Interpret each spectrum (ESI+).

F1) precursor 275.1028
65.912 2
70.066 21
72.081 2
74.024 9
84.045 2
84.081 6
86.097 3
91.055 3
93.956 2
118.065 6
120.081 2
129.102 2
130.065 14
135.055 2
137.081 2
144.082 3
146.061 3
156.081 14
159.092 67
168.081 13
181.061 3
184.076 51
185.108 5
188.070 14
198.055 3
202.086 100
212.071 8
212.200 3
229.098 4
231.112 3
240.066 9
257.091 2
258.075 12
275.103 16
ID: Formula only (level 4): C14H14N2O4, [M+H]+. RT = 2.3 min.
Peaks: 70.066 C4H8N+; 74.024 C2H4NO2+; 84.081 C5H10N+; 118.065 C8H8N+; 130.065 C9H8N+; 156.081 C11H10N+; 159.092 C10H11N2+; 168.081 C12H10N+; 184.076 C12H10NO+ (C2H5NO3 lost); 185.108 C12H13N2+ (C2H2O4 lost); 188.070 C11H10NO2+ (C3H5NO2 lost); 202.086 C12H12NO2+ (C2H3NO2 lost); 212.071 C13H10NO2+ (CH5NO2 lost); 229.098 C13H13N2O2+ (CH2O2 lost); 240.066 C14H10NO3+ (H2O + NH3 lost); 275.103 C14H15N2O4+ precursor

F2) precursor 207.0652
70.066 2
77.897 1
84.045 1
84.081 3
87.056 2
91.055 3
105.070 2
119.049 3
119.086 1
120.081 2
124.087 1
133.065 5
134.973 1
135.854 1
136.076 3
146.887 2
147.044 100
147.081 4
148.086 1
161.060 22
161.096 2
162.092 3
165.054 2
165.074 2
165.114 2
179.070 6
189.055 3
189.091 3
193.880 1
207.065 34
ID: The ion is C11H11O4+. Estimated probability 1.00. RT = 2.3 min.
Peaks: 133.065 C9H9O+ (C2H2O3 lost); 147.044 C9H7O2+ (C2H4O2 lost); 161.060 C10H9O2+ (CH2O2 lost); 179.070 C10H11O3+ (CO lost); 207.065 C11H11O4+ precursor
Chance of each structure for C11H10O4 [M+H]+: 0.13 Cinnamic acid, p-hydroxy-, acetate, CC(=O)Oc1ccc(C=CC(=O)O)cc1; 0.03 acetyl (E)-3-(4-hydroxyphenyl)prop-2-enoate, CC(=O)OC(=O)C=Cc1ccc(O)cc1; 0.84 none of these

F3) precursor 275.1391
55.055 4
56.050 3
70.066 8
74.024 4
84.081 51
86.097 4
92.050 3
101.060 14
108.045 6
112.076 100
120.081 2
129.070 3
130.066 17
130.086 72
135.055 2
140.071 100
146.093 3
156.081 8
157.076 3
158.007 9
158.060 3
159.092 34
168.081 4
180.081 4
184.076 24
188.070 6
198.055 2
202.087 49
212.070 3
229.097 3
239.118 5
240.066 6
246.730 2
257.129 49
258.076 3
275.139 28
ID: The ion is C15H19N2O3+. Estimated probability 0.98. RT = 2.3 min.
Peaks: 55.055 C4H7+; 70.066 C4H8N+; 84.081 C5H10N+; 101.060 C5H9O2+; 108.045 C6H6NO+; 112.076 C6H10NO+; 130.066 C9H8N+; 130.086 C6H12NO2+; 140.071 C7H10NO2+; 156.081 C11H10N+; 159.092 C10H11N2+; 168.081 C12H10N+; 180.081 C13H10N+ (C2H9NO3 lost); 184.076 C12H10NO+ (C3H9NO2 lost); 188.070 C11H10NO2+ (C4H9NO lost); 202.087 C12H12NO2+ (C3H7NO lost); 239.118 C15H15N2O+ (2 H2O lost); 257.129 C15H17N2O2+ (H2O lost); 275.139 C15H19N2O3+ precursor

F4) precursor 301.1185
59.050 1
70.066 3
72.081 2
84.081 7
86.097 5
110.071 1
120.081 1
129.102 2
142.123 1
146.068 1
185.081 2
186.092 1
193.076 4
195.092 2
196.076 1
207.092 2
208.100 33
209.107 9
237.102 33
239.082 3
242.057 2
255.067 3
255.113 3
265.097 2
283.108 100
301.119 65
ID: The ion is C16H17N2O4+. Estimated probability 1.00. RT = 2.3 min.
Peaks: 84.081 C5H10N+; 208.100 C14H12N2+•; 209.107 C14H13N2+ (C2H4O4 lost); 237.102 C15H13N2O+ (CH2O2 + H2O lost); 283.108 C16H15N2O3+ (H2O lost); 301.119 C16H17N2O4+ precursor

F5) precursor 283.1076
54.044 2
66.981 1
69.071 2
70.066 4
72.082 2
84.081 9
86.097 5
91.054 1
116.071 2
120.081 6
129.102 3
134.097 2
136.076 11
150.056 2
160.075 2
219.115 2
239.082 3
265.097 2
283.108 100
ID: The ion is C16H15N2O3+. Estimated probability 0.97. Co-elutes with F4, which gives this ion as a fragment: possibly formed in the source. RT = 2.4 min.
Peaks: 69.071 C5H9+; 70.066 C4H8N+; 91.054 C7H7+; 120.081 C8H10N+; 136.076 C8H10NO+; 150.056 C8H8NO2+; 160.075 C10H10NO+; 239.082 C14H11N2O2+ (C2H4O lost); 265.097 C16H13N2O2+ (H2O lost); 283.108 C16H15N2O3+ precursor

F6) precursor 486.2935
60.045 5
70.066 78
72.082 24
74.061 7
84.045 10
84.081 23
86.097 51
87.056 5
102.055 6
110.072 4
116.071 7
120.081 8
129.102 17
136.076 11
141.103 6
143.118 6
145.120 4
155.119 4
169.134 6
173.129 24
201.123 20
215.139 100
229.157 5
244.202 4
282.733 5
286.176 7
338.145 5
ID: Likely formula C22H39N5O7 ([M+H]+, ion C22H40N5O7+). Estimated probability 0.90. RT = 2.4 min.
Peaks: 60.045 C2H6NO+; 70.066 C4H8N+; 72.082 C4H10N+; 74.061 C3H8NO+; 84.045 C4H6NO+; 84.081 C5H10N+; 86.097 C5H12N+; 87.056 C3H7N2O+; 102.055 C4H8NO2+; 110.072 C5H8N3+; 116.071 C5H10NO2+; 120.081 C8H10N+; 129.102 C6H13N2O+; 136.076 C8H10NO+; 141.103 C7H13N2O+; 143.118 C7H15N2O+; 169.134 C9H17N2O+; 173.129 C8H17N2O2+; 201.123 C9H17N2O3+; 215.139 C10H19N2O3+; 244.202 C12H26N3O2+; 286.176 C13H24N3O4+

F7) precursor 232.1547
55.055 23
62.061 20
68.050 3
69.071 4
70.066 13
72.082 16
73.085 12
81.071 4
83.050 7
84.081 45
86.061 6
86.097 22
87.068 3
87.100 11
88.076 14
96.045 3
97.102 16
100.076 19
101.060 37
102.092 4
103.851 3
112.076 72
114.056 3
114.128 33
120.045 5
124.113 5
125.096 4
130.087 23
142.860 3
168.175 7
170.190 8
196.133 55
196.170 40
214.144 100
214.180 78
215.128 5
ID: The ion is C11H22NO4+. Estimated probability 1.00. RT = 2.4 min.
Peaks: 55.055 C4H7+; 62.061 C2H8NO+; 69.071 C5H9+; 70.066 C4H8N+; 72.082 C4H10N+; 83.050 C5H7O+; 84.081 C5H10N+; 86.061 C4H8NO+; 86.097 C5H12N+; 88.076 C4H10NO+; 97.102 C7H13+; 100.076 C5H10NO+; 101.060 C5H9O2+; 112.076 C6H10NO+; 114.128 C7H16N+; 120.045 C7H6NO+; 124.113 C8H14N+; 125.096 C8H13O+; 130.087 C6H12NO2+; 196.133 C11H18NO2+ (2 H2O lost); 214.144 C11H20NO3+ (H2O lost); 215.128 C11H19O4+ (NH3 lost)

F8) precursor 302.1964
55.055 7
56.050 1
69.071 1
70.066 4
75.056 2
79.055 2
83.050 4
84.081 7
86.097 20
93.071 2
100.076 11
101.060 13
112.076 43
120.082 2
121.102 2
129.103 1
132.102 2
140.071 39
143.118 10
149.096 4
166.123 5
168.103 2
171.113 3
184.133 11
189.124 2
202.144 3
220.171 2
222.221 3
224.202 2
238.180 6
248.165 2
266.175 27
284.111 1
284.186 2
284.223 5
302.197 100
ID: Likely formula C15H27NO5 ([M+H]+, ion C15H28NO5+). Estimated probability 0.89. RT = 2.5 min.
Peaks: 55.055 C4H7+; 70.066 C4H8N+; 83.050 C5H7O+; 84.081 C5H10N+; 86.097 C5H12N+; 100.076 C5H10NO+; 101.060 C5H9O2+; 112.076 C6H10NO+; 120.082 C8H10N+; 121.102 C9H13+; 132.102 C6H14NO2+; 140.071 C7H10NO2+; 149.096 C10H13O+; 166.123 C10H16NO+; 168.103 C9H14NO2+; 184.133 C10H18NO2+; 202.144 C10H20NO3+; 224.202 C14H26NO+ (CH2O4 lost); 238.180 C14H24NO2+ (CH2O2 + H2O lost); 248.165 C15H22NO2+ (3 H2O lost); 266.175 C15H24NO3+ (2 H2O lost); 284.186 C15H26NO4+ (H2O lost); 302.197 C15H28NO5+ precursor

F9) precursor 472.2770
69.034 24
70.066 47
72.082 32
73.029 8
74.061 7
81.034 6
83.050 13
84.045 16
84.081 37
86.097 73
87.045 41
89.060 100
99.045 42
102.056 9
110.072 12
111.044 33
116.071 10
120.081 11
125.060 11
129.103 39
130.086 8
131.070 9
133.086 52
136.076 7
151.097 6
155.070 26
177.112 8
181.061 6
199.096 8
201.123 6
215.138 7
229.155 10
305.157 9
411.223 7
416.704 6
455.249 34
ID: The ion is C20H42NO11+. Estimated probability 0.97. RT = 2.5 min.
Peaks: 69.034 C4H5O+; 73.029 C3H5O2+; 81.034 C5H5O+; 83.050 C5H7O+; 87.045 C4H7O2+; 89.060 C4H9O2+; 99.045 C5H7O2+; 111.044 C6H7O2+; 125.060 C7H9O2+; 131.070 C6H11O3+; 133.086 C6H13O3+; 151.097 C6H15O4+; 155.070 C8H11O3+; 177.112 C8H17O4+; 199.096 C10H15O4+; 411.223 C18H35O10+ (C2H7NO lost); 455.249 C20H39O11+ (NH3 lost)

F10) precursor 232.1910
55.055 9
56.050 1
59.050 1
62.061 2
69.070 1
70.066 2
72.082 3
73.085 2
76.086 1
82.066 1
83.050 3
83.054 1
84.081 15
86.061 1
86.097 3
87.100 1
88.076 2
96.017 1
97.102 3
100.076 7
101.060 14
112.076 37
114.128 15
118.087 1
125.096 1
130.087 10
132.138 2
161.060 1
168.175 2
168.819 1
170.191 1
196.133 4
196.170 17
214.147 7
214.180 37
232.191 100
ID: Likely formula C12H25NO3 ([M+H]+, ion C12H26NO3+). Estimated probability 0.98. RT = 2.5 min.
Peaks: 55.055 C4H7+; 62.061 C2H8NO+; 70.066 C4H8N+; 72.082 C4H10N+; 83.050 C5H7O+; 84.081 C5H10N+; 86.097 C5H12N+; 88.076 C4H10NO+; 97.102 C7H13+; 100.076 C5H10NO+; 101.060 C5H9O2+; 112.076 C6H10NO+; 114.128 C7H16N+; 130.087 C6H12NO2+; 132.138 C7H18NO+; 168.175 C11H22N+ (CH2O2 + H2O lost); 196.170 C12H22NO+ (2 H2O lost); 214.180 C12H24NO2+ (H2O lost); 232.191 C12H26NO3+ precursor

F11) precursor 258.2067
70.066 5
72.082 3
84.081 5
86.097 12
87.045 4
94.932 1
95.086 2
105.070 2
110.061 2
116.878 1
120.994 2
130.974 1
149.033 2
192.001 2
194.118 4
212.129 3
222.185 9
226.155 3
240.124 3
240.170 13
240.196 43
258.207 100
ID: The ion is C14H28NO3+. Estimated probability 1.00. RT = 2.5 min.
Peaks: 70.066 C4H8N+; 72.082 C4H10N+; 84.081 C5H10N+; 86.097 C5H12N+; 87.045 C4H7O2+; 95.086 C7H11+; 105.070 C8H9+; 110.061 C6H8NO+; 222.185 C14H24NO+ (2 H2O lost); 240.196 C14H26NO2+ (H2O lost); 258.207 C14H28NO3+ precursor
Chance of each structure for C14H27NO3 [M+H]+: 0.12 CC1NC(CCCCCCCC(=O)O)CCC1O; 0.88 none of these

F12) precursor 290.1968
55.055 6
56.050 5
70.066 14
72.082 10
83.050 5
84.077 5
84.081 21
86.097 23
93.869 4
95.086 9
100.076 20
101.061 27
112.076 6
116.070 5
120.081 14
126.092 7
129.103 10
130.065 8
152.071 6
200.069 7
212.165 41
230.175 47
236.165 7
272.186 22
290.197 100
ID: Likely formula C14H27NO5 ([M+H]+, ion C14H28NO5+). Estimated probability 0.91. RT = 2.5 min.
Peaks: 55.055 C4H7+; 56.050 C3H6N+; 70.066 C4H8N+; 72.082 C4H10N+; 83.050 C5H7O+; 84.081 C5H10N+; 86.097 C5H12N+; 95.086 C7H11+; 100.076 C5H10NO+; 101.061 C5H9O2+; 112.076 C6H10NO+; 116.070 C5H10NO2+; 120.081 C8H10N+; 126.092 C7H12NO+; 130.065 C9H8N+; 152.071 C8H10NO2+; 212.165 C12H22NO2+ (C2H6O3 lost); 230.175 C12H24NO3+ (C2H4O2 lost); 236.165 C14H22NO2+ (3 H2O lost); 272.186 C14H26NO4+ (H2O lost); 290.197 C14H28NO5+ precursor

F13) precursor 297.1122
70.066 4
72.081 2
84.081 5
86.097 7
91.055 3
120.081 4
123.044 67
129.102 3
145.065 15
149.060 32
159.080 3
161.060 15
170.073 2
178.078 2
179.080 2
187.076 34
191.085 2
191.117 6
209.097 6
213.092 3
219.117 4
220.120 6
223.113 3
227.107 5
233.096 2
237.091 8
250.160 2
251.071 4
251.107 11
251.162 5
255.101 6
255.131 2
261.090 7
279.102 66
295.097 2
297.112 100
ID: The ion is C18H17O4+. Estimated probability 1.00. RT = 2.5 min.
Peaks: 91.055 C7H7+; 123.044 C7H7O2+; 145.065 C10H9O+; 149.060 C9H9O2+; 159.080 C11H11O+; 161.060 C10H9O2+; 187.076 C12H11O2+; 209.097 C15H13O+ (C3H4O3 lost); 213.092 C14H13O2+ (C4H4O2 lost); 219.117 C17H15+ (CH2O4 lost); 223.113 C16H15O+ (C2H2O3 lost); 227.107 C15H15O2+ (C3H2O2 lost); 237.091 C16H13O2+ (C2H4O2 lost); 251.071 C16H11O3+ (C2H6O lost); 251.107 C17H15O2+ (CH2O2 lost); 255.101 C16H15O3+ (C2H2O lost); 279.102 C18H15O3+ (H2O lost); 297.112 C18H17O4+ precursor

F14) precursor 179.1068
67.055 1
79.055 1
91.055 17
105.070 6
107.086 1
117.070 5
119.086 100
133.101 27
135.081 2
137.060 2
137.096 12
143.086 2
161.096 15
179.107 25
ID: The ion is C11H15O2+. Possibly formed in the source. Estimated probability 1.00. RT = 2.6 min.
Peaks: 91.055 C7H7+ (C4H8O2 lost); 105.070 C8H9+ (C3H6O2 lost); 117.070 C9H9+ (C2H6O2 lost); 119.086 C9H11+ (C2H4O2 lost); 133.101 C10H13+ (CH2O2 lost); 137.096 C9H13O+ (C2H2O lost); 161.096 C11H13O+ (H2O lost); 179.107 C11H15O2+ precursor

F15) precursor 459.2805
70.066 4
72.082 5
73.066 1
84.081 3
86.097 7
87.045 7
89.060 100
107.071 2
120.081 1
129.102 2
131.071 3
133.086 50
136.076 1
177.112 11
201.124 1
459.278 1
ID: [M+H]+ of C20H42O11: decaethylene glycol, OCCOCCOCCOCCOCCOCCOCCOCCOCCOCCO. Class: Organooxygen compounds. Estimated probability 0.90. RT = 2.6 min.
Peaks: 87.045 C4H7O2+; 89.060 C4H9O2+; 133.086 C6H13O3+; 177.112 C8H17O4+; 459.278 C20H43O11+ precursor
Chance of each structure for C20H42O11 [M+H]+: 0.90 decaethylene glycol, OCCOCCOCCOCCOCCOCCOCCOCCOCCOCCO; 0.10 none of these

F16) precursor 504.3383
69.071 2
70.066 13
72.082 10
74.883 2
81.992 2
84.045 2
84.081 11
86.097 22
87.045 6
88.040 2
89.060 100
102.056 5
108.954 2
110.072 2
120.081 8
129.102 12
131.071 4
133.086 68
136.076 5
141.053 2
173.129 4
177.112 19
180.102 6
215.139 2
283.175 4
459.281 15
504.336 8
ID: The ion is C22H50NO11+. Class: Organooxygen compounds. Estimated probability 0.97. RT = 2.6 min.
Peaks: 87.045 C4H7O2+; 89.060 C4H9O2+; 131.071 C6H11O3+; 133.086 C6H13O3+; 177.112 C8H17O4+; 180.102 C10H14NO2+; 283.175 C12H27O7+; 459.281 C20H43O11+ (C2H7N lost); 504.336 C22H50NO11+ precursor

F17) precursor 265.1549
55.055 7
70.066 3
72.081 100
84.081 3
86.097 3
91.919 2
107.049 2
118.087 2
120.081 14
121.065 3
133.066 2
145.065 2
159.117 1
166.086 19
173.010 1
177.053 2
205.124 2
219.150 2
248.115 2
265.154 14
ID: Putatively Valylphenylalanine (C14H20N2O3, [M+H]+): O=C(O)C(Cc1ccccc1)NC(=O)C(N)C(C)C. Compound class: Organic acids and derivatives / Carboxylic acids and derivatives. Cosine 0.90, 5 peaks. RT = 2.6 min.
Peaks: 55.055 C4H7+; 72.081 C4H10N+ valine immonium; 120.081 C8H10N+ phenylalanine immonium; 166.086 C9H12NO2+ (C5H9NO lost); 219.150 C13H19N2O+ (CH2O2 lost); 265.154 C14H21N2O3+ precursor

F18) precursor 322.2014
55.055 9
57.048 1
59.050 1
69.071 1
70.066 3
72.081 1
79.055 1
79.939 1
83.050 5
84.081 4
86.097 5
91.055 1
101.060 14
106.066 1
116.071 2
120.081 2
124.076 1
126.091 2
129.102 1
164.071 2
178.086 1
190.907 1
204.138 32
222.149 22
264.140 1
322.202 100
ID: The ion is C18H28NO4+. Estimated probability 1.00. RT = 2.6 min.
Peaks: 55.055 C4H7+; 70.066 C4H8N+; 83.050 C5H7O+; 84.081 C5H10N+; 86.097 C5H12N+; 101.060 C5H9O2+; 116.071 C5H10NO2+; 120.081 C8H10N+; 124.076 C7H10NO+; 126.091 C7H12NO+; 164.071 C9H10NO2+; 204.138 C13H18NO+; 222.149 C13H20NO2+; 322.202 C18H28NO4+ precursor

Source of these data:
Sample origin: Homo sapiens
Mass spectrometer: Q Exactive
This injection: material: feces; clinical group: rheumatoid arthritis; method: C18 reverse phase, ESI positive, Q Exactive; time: visit T1; extract: methanol-water (1:1); treatment: anti-inflammatory diet
Dataset: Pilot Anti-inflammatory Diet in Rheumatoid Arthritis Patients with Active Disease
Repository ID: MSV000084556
